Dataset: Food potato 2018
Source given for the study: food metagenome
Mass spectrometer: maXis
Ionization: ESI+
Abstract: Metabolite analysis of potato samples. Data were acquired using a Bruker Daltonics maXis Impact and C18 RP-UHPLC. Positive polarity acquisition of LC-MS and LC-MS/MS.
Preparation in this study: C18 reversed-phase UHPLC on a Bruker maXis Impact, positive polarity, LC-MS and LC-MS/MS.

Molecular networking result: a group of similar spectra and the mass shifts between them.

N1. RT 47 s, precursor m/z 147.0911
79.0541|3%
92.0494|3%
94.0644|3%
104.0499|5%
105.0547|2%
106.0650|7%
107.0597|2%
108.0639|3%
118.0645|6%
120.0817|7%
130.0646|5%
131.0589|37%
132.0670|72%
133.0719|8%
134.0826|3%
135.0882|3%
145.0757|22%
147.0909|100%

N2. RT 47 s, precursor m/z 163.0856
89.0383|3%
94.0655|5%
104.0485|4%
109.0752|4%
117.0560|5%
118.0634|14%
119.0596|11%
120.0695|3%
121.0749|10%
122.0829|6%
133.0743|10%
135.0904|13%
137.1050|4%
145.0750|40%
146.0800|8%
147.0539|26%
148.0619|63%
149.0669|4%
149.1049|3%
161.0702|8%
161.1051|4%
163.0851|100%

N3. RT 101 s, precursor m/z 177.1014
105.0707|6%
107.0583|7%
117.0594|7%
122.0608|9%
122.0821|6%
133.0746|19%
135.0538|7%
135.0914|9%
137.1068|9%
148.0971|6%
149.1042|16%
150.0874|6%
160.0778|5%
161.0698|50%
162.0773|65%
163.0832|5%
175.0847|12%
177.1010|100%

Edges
N3 = N1 +CH2O (30.0103)
N2 = N1 +O (15.9945)

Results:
N1: C9H10N2, seen as [M+H]+. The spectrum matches Dimethylbenzimidazole, Cc1cc2nc[nH]c2cc1C (MSI level 2). (Benzimidazoles)
N3: Composition C10H13N2O+; not identified further.
N2: C9H11N2O+; most likely C9H10N2O as [M+H]+. No structure assigned.
